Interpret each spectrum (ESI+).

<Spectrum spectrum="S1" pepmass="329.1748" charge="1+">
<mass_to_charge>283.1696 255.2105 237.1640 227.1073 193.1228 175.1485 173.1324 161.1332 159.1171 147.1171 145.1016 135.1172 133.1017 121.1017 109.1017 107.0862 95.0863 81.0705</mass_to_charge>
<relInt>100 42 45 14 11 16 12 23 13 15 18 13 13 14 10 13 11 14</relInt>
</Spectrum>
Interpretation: Ion formula C20H25O4+; adduct and structure open. (p = 1.00). Eluted at 4.4 min.
Assigned peaks: 81.0705: C6H9+; 95.0863: C7H11+; 107.0862: C8H11+; 109.1017: C8H13+; 121.1017: C9H13+; 133.1017: C10H13+; 135.1172: C10H15+; 145.1016: C11H13+; 147.1171: C11H15+; 159.1171: C12H15+; 161.1332: C12H17+; 173.1324: C13H17+; 175.1485: C13H19+; 193.1228: C12H17O2+; 227.1073: C15H15O2+; 237.1640: C18H21+ loss of C2H4O4; 283.1696: C19H23O2+ loss of CH2O2

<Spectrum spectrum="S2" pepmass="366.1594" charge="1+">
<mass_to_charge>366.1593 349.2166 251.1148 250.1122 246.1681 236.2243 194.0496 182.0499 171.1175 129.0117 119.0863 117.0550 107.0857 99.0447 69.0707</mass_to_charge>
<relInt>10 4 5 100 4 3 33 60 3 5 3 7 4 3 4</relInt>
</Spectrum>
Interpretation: Likely formula C16H23N5O3S ([M+H]+, ion C16H24N5O3S+). Likely class: Purine nucleosides. (p = 0.93). Eluted at 4.4 min.
Assigned peaks: 117.0550: C5H9O3+; 129.0117: C4H5N2OS+; 182.0499: C6H8N5S+; 194.0496: C7H8N5S+; 250.1122: C11H16N5S+; 366.1593: precursor
Structure candidates for C16H23N5O3S [M+H]+, most likely first: CSc1nc(NCC=C(C)C)c2ncn(C3CC(O)C(CO)O3)c2n1 (in silico) (19%); not listed (81%)

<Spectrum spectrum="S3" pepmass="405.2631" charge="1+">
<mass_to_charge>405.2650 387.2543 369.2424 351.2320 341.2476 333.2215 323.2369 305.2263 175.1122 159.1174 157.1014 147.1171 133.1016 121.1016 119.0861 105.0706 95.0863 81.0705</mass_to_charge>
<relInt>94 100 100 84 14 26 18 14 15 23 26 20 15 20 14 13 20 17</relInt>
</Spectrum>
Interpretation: Likely formula C24H36O5 ([M+H]+, ion C24H37O5+). Likely class: Steroids and steroid derivatives. (p = 0.83). Eluted at 4.4 min.
Assigned peaks: 81.0705: C6H9+; 95.0863: C7H11+; 105.0706: C8H9+; 119.0861: C9H11+; 121.1016: C9H13+; 133.1016: C10H13+; 147.1171: C11H15+; 157.1014: C12H13+; 159.1174: C12H15+; 175.1122: C12H15O+; 305.2263: C23H29+; 323.2369: C23H31O+ loss of CH6O4; 333.2215: C24H29O+ loss of H8O4; 341.2476: C23H33O2+ loss of CH2O2 + H2O; 351.2320: C24H31O2+ loss of 3 H2O; 369.2424: C24H33O3+ loss of 2 H2O; 387.2543: C24H35O4+ loss of H2O; 405.2650: precursor
Structure candidates for C24H36O5 [M+H]+, most likely first: 12alpha-hydroxy-3,7-diketocholanic acid, CC(CCC(=O)O)C1CCC2C3C(=O)CC4CC(=O)CCC4(C)C3CC(O)C12C (15%); 3alpha,12alpha-Dihydroxy-6-oxo-5beta-chol-7-en-24-oic Acid, CC(CCC(=O)O)C1CCC2C3=CC(=O)C4CC(O)CCC4(C)C3CC(O)C21C (9%); 6,7-diketolithocholic acid, CC(CCC(=O)O)C1CCC2C3C(=O)C(=O)C4CC(O)CCC4(C)C3CCC12C (4%); 3alpha-Hydroxy-1,7-dioxo-5beta-cholan-24-oic Acid, CC(CCC(=O)O)C1CCC2C3C(=O)CC4CC(O)CC(=O)C4(C)C3CCC12C (4%); 2beta,3beta-Dihydroxy-6-oxo-5alpha-chol-7-en-24-oic acid, CC(CCC(=O)O)C1CCC2C3=CC(=O)C4CC(O)C(O)CC4(C)C3CCC21C (3%); not listed (65%)

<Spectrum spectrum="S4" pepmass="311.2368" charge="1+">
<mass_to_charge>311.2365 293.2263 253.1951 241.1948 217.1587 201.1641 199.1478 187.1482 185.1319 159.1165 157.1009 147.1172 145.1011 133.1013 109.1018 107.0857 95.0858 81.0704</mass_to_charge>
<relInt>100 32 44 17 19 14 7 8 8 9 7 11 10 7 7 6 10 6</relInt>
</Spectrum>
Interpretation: Ion formula C22H31O+; adduct and structure open. (p = 0.99). Eluted at 4.5 min.
Assigned peaks: 81.0704: C6H9+; 95.0858: C7H11+; 107.0857: C8H11+; 109.1018: C8H13+; 133.1013: C10H13+; 145.1011: C11H13+; 147.1172: C11H15+; 157.1009: C12H13+; 159.1165: C12H15+; 187.1482: C14H19+; 199.1478: C15H19+; 201.1641: C15H21+; 217.1587: C15H21O+ loss of C7H10; 241.1948: C18H25+ loss of C4H6O; 253.1951: C19H25+ loss of C3H6O; 293.2263: C22H29+ loss of H2O; 311.2365: precursor
Structure candidates for C22H32O2 [M+H-H2O]+, most likely first: CC(C=O)C1CCC2C3=CC=C4CC(O)CCC4(C)C3CCC21C (30%); CC#CC1(O)CCC2C3CCC4CC(=O)CCC4(C)C3CCC21C (3%); not listed (67%)

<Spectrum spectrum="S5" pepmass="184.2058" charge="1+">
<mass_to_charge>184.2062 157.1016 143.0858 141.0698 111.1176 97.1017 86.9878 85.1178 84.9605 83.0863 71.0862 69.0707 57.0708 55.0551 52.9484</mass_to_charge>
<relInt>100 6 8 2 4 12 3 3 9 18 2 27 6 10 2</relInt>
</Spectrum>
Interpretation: Ion formula C12H26N+; adduct and structure open. (p = 1.00). Eluted at 4.5 min.
Assigned peaks: 55.0551: C4H7+; 57.0708: C4H9+; 69.0707: C5H9+; 71.0862: C5H11+; 83.0863: C6H11+; 97.1017: C7H13+ loss of C5H13N; 111.1176: C8H15+ loss of C4H11N; 184.2062: precursor

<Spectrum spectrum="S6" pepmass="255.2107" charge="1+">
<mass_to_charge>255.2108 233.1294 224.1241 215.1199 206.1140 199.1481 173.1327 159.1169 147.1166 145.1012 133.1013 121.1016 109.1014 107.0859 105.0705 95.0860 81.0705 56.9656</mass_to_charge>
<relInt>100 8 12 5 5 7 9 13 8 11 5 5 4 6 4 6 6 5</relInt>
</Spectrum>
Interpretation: Ion formula C19H27+; adduct and structure open. (p = 0.96). Eluted at 4.5 min.
Assigned peaks: 81.0705: C6H9+; 95.0860: C7H11+; 105.0705: C8H9+; 107.0859: C8H11+; 109.1014: C8H13+; 121.1016: C9H13+; 133.1013: C10H13+; 145.1012: C11H13+; 147.1166: C11H15+; 159.1169: C12H15+ loss of C7H12; 173.1327: C13H17+ loss of C6H10; 199.1481: C15H19+ loss of C4H8; 255.2108: precursor
Structure candidates, most likely first: Androsterone, CC12CCC3C(CCC4CC(O)CCC43C)C1CCC2=O as [M+H-2H2O]+ (17%); CC12CCCC1C1=CC=C3C=CCCC3(C)C1CC2 as [M+H]+ (16%); not listed (67%)

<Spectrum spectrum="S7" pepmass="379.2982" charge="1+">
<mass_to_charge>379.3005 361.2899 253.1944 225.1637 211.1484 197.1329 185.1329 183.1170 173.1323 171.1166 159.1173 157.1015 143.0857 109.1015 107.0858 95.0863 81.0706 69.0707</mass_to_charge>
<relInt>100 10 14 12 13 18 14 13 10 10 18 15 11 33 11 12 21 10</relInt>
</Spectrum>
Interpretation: Ion formula C27H39O+; adduct and structure open. Likely class: Steroids and steroid derivatives. (p = 1.00). Eluted at 4.5 min.
Assigned peaks: 69.0707: C5H9+; 81.0706: C6H9+; 95.0863: C7H11+; 107.0858: C8H11+; 109.1015: C8H13+; 143.0857: C11H11+; 157.1015: C12H13+; 159.1173: C12H15+; 171.1166: C13H15+; 173.1323: C13H17+; 183.1170: C14H15+; 185.1329: C14H17+; 197.1329: C15H17+; 211.1484: C16H19+; 225.1637: C17H21+; 361.2899: C27H37+ loss of H2O; 379.3005: precursor

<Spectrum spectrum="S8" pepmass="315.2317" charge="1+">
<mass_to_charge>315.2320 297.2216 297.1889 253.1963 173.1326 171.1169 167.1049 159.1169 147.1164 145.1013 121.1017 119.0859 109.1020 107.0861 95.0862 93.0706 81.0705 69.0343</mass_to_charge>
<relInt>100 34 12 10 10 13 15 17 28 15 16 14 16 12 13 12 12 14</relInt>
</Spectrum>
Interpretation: Ion formula C21H31O2+; adduct and structure open. (p = 1.00). Eluted at 4.5 min.
Assigned peaks: 69.0343: C4H5O+; 81.0705: C6H9+; 93.0706: C7H9+; 95.0862: C7H11+; 107.0861: C8H11+; 109.1020: C8H13+; 119.0859: C9H11+; 121.1017: C9H13+; 145.1013: C11H13+; 147.1164: C11H15+; 159.1169: C12H15+; 171.1169: C13H15+; 173.1326: C13H17+; 253.1963: C19H25+ loss of C2H6O2; 297.2216: C21H29O+ loss of H2O; 315.2320: precursor
Structure candidates, most likely first: 16-Dehydropregnenolone, CC(=O)C1=CCC2C3CC=C4CC(O)CCC4(C)C3CCC12C as [M+H]+ (10%); 5beta-dihydrodeoxycorticosterone, CC12CCC(=O)CC1CCC1C2CCC2(C)C(C(=O)CO)CCC12 as [M+H-H2O]+ (5%); not listed (85%)

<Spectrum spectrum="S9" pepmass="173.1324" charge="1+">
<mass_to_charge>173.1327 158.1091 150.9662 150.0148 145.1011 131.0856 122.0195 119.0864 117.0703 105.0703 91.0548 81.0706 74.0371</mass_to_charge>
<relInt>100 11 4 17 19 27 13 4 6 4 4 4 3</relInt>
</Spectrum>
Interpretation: Ion formula C13H17+; adduct and structure open. (p = 1.00). Eluted at 4.5 min.
Assigned peaks: 81.0706: C6H9+ loss of C7H8; 91.0548: C7H7+ loss of C6H10; 105.0703: C8H9+ loss of C5H8; 117.0703: C9H9+ loss of C4H8; 119.0864: C9H11+ loss of C4H6; 131.0856: C10H11+ loss of C3H6; 145.1011: C11H13+ loss of C2H4; 158.1091: C12H14+•; 173.1327: precursor
Structure candidates, most likely first: 4,6,7-trimethyl-1,2,3,4-tetrahydronaphthalen-1-ol, Cc1cc2c(cc1C)C(O)CCC2C as [M+H-H2O]+ (10%); 2,2,4,7-tetramethyl-1,3-dihydroinden-1-ol, Cc1ccc(C)c2c1CC(C)(C)C2O as [M+H-H2O]+ (4%); 1,1,6-Trimethyl-1,2-dihydronaphthalene, Cc1ccc2c(c1)C=CCC2(C)C as [M+H]+ (3%); not listed (83%)

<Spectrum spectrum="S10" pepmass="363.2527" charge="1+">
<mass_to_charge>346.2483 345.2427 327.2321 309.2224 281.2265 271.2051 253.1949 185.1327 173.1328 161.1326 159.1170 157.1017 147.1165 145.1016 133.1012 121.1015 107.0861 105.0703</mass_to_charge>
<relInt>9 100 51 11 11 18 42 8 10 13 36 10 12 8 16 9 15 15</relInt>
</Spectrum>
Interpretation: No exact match. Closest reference: aphidicolin, CC1(CO)C(O)CCC2(C)C1CCC1CC3CC12CCC3(O)CO ([M+H-H2O]+ 321.2424), shifted by +42.0106 (+C2H2O). That gives C22H35O4+. Treat the relationship as a lead only. Eluted at 4.6 min.
Assigned peaks: 105.0703: C8H9+; 107.0861: C8H11+; 121.1015: C9H13+; 133.1012: C10H13+; 145.1016: C11H13+; 147.1165: C11H15+; 157.1017: C12H13+; 159.1170: C12H15+; 161.1326: C12H17+; 173.1328: C13H17+; 185.1327: C14H17+; 309.2224: C22H29O+ loss of 3 H2O; 327.2321: C22H31O2+ loss of 2 H2O; 345.2427: C22H33O3+ loss of H2O

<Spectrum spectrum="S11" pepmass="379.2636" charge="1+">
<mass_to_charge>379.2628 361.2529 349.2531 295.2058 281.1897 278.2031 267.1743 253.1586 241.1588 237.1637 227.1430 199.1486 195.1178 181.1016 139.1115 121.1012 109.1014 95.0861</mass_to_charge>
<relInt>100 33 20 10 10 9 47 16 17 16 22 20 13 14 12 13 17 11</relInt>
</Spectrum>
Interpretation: Level 4: C26H35O2+. Eluted at 4.6 min.
Assigned peaks: 95.0861: C7H11+; 109.1014: C8H13+; 121.1012: C9H13+; 139.1115: C9H15O+; 181.1016: C14H13+; 195.1178: C15H15+; 199.1486: C15H19+; 227.1430: C16H19O+; 237.1637: C18H21+; 241.1588: C17H21O+; 253.1586: C18H21O+; 267.1743: C19H23O+; 278.2031: C21H26+•; 295.2058: C21H27O+ loss of C5H8O; 349.2531: C25H33O+ loss of CH2O; 361.2529: C26H33O+ loss of H2O; 379.2628: precursor

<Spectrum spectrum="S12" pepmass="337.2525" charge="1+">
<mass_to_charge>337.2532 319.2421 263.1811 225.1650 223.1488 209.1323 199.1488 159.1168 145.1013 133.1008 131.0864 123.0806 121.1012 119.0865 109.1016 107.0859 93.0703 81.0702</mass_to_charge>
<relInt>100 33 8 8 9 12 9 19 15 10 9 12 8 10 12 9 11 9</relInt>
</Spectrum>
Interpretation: Ion formula C24H33O+; adduct and structure open. (p = 0.99). Eluted at 4.6 min.
Assigned peaks: 81.0702: C6H9+; 93.0703: C7H9+; 107.0859: C8H11+; 109.1016: C8H13+; 119.0865: C9H11+; 121.1012: C9H13+; 123.0806: C8H11O+; 131.0864: C10H11+; 133.1008: C10H13+; 145.1013: C11H13+; 159.1168: C12H15+; 199.1488: C15H19+; 209.1323: C16H17+; 223.1488: C17H19+; 225.1650: C17H21+; 319.2421: C24H31+ loss of H2O; 337.2532: precursor
Structure candidates for C24H36O3 [M+H-2H2O]+, most likely first: CC(CCC(=O)O)C1CCC2C3C(=O)CC4CC=CCC4(C)C3CCC12C (in silico) (10%); CC(CCC=O)C1CCC2C3C(=O)CC4CC(=O)CCC4(C)C3CCC12C (6%); CC(CCC=O)C1CCC2C3CCC4CC(=O)CCC4(C)C3CC(=O)C12C (5%); not listed (79%)

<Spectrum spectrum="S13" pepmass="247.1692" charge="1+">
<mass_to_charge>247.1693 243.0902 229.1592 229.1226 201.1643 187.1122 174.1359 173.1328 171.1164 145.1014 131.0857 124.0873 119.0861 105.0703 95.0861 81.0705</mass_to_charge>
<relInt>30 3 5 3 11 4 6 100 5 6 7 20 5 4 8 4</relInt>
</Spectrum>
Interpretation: Ion formula C16H23O2+; adduct and structure open. (p = 1.00). Eluted at 4.6 min.
Assigned peaks: 95.0861: C7H11+; 105.0703: C8H9+; 119.0861: C9H11+; 131.0857: C10H11+; 145.1014: C11H13+; 171.1164: C13H15+ loss of C3H8O2; 173.1328: C13H17+ loss of C3H6O2; 201.1643: C15H21+ loss of CH2O2; 229.1592: C16H21O+ loss of H2O; 247.1693: precursor

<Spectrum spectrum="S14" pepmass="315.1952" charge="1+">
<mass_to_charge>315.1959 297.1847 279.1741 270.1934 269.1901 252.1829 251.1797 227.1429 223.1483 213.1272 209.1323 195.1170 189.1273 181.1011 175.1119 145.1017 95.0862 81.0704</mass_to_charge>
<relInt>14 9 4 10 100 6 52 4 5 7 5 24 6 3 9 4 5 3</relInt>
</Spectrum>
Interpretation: Ion formula C20H27O3+; adduct and structure open. Likely class: Prenol lipids. (p = 1.00). Eluted at 4.6 min.
Assigned peaks: 95.0862: C7H11+; 175.1119: C12H15O+; 189.1273: C13H17O+; 195.1170: C15H15+; 209.1323: C16H17+; 213.1272: C15H17O+; 223.1483: C17H19+ loss of C3H8O3; 251.1797: C19H23+ loss of CH2O2 + H2O; 269.1901: C19H25O+ loss of CH2O2; 297.1847: C20H25O2+ loss of H2O; 315.1959: precursor

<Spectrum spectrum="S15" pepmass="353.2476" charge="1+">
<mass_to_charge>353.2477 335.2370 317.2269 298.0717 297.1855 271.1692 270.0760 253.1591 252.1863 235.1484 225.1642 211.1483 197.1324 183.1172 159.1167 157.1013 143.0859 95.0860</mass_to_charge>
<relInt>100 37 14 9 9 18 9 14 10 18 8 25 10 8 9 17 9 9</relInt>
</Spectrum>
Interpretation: Ion formula C24H33O2+; adduct and structure open. Likely class: Steroids and steroid derivatives. (p = 0.92). Eluted at 4.6 min.
Assigned peaks: 95.0860: C7H11+; 143.0859: C11H11+; 157.1013: C12H13+; 159.1167: C12H15+; 183.1172: C14H15+; 197.1324: C15H17+; 211.1483: C16H19+; 225.1642: C17H21+; 235.1484: C18H19+; 253.1591: C18H21O+; 271.1692: C18H23O2+ loss of C6H10; 297.1855: C20H25O2+ loss of C4H8; 317.2269: C24H29+ loss of 2 H2O; 335.2370: C24H31O+ loss of H2O; 353.2477: precursor

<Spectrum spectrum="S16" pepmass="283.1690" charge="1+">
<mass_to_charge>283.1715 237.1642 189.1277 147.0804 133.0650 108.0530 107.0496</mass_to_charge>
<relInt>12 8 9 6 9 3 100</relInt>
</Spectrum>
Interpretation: Ion formula C19H23O2+; adduct and structure open. (p = 1.00). Eluted at 4.6 min.
Assigned peaks: 107.0496: C7H7O+; 133.0650: C9H9O+; 147.0804: C10H11O+; 189.1277: C13H17O+ loss of C6H6O; 237.1642: C18H21+ loss of CH2O2; 283.1715: precursor

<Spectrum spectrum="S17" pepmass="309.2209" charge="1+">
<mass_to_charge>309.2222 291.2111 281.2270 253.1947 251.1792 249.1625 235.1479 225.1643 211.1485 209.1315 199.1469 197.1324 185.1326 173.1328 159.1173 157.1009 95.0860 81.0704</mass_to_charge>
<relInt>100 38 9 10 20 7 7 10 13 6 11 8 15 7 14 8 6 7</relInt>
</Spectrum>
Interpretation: Ion formula C22H29O+; adduct and structure open. (p = 0.97). Eluted at 4.7 min.
Assigned peaks: 81.0704: C6H9+; 95.0860: C7H11+; 157.1009: C12H13+; 159.1173: C12H15+; 173.1328: C13H17+; 185.1326: C14H17+; 197.1324: C15H17+; 211.1485: C16H19+ loss of C6H10O; 225.1643: C17H21+ loss of C5H8O; 235.1479: C18H19+ loss of C4H10O; 251.1792: C19H23+ loss of C3H6O; 281.2270: C21H29+ loss of CO; 291.2111: C22H27+ loss of H2O; 309.2222: precursor

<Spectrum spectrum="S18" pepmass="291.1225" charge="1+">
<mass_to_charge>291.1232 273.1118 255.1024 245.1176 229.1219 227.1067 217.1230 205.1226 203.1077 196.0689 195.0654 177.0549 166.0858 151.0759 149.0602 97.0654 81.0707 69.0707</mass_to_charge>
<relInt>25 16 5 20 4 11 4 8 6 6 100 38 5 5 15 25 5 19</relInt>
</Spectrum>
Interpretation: Likely formula C16H18O5 ([M+H]+, ion C16H19O5+). (p = 0.81). Eluted at 4.7 min.
Assigned peaks: 69.0707: C5H9+; 81.0707: C6H9+; 97.0654: C6H9O+; 149.0602: C9H9O2+; 151.0759: C9H11O2+; 177.0549: C10H9O3+; 195.0654: C10H11O4+ loss of C6H8O; 203.1077: C13H15O2+ loss of C3H4O3; 205.1226: C13H17O2+ loss of C3H2O3; 217.1230: C14H17O2+ loss of C2H2O3; 227.1067: C15H15O2+ loss of CH2O2 + H2O; 245.1176: C15H17O3+ loss of CH2O2; 255.1024: C16H15O3+ loss of 2 H2O; 273.1118: C16H17O4+ loss of H2O; 291.1232: precursor

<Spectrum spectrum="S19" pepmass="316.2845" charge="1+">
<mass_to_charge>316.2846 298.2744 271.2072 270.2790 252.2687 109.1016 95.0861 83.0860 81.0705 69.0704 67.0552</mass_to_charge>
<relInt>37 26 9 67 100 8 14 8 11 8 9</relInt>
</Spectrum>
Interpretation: Likely formula C18H37NO3 ([M+H]+, ion C18H38NO3+). (p = 0.99). Eluted at 4.8 min.
Assigned peaks: 67.0552: C5H7+; 69.0704: C5H9+; 81.0705: C6H9+; 83.0860: C6H11+; 95.0861: C7H11+; 109.1016: C8H13+; 252.2687: C17H34N+ loss of CH2O2 + H2O; 270.2790: C17H36NO+ loss of CH2O2; 298.2744: C18H36NO2+ loss of H2O; 316.2846: precursor
Structure candidates for C18H37NO3 [M+H]+, most likely first: 2-amino-3-hydroxyoctadecanoic acid, CCCCCCCCCCCCCCCC(O)C(N)C(=O)O (30%); 2-amino-18-hydroxyoctadecanoic acid, NC(CCCCCCCCCCCCCCCCO)C(=O)O (11%); 2-amino-12-hydroxyoctadecanoic acid, CCCCCCC(O)CCCCCCCCCC(N)C(=O)O (6%); not listed (53%)

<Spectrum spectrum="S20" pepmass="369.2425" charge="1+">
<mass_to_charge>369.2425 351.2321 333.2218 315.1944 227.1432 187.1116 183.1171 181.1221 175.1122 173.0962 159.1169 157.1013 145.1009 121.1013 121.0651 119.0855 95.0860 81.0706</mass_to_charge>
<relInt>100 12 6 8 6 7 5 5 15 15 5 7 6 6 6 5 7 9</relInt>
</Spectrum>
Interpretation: Ion formula C24H33O3+; adduct and structure open. Likely class: Steroids and steroid derivatives. (p = 1.00). Eluted at 4.8 min.
Assigned peaks: 81.0706: C6H9+; 95.0860: C7H11+; 119.0855: C9H11+; 121.0651: C8H9O+; 121.1013: C9H13+; 145.1009: C11H13+; 157.1013: C12H13+; 159.1169: C12H15+; 173.0962: C12H13O+; 175.1122: C12H15O+; 181.1221: C11H17O2+; 183.1171: C14H15+; 187.1116: C13H15O+; 227.1432: C16H19O+; 333.2218: C24H29O+ loss of 2 H2O; 351.2321: C24H31O2+ loss of H2O; 369.2425: precursor

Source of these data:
Organism or sample type: Rattus norvegicus
MS platform: Q Exactive
Sample: material: feces; extract: methanol-water methanol-water (1:1); time: time point 3; treatment: prebiotic diet (GOS and polydextrose); latitude and longitude as deposited: 42.06 N, 87.67 W; method: C18 reverse phase, positive mode, Q Exactive; sleep: sleep deprivation; strain: Sprague Dawley
Dataset: ONR Primary - Stool and Plasma
Repository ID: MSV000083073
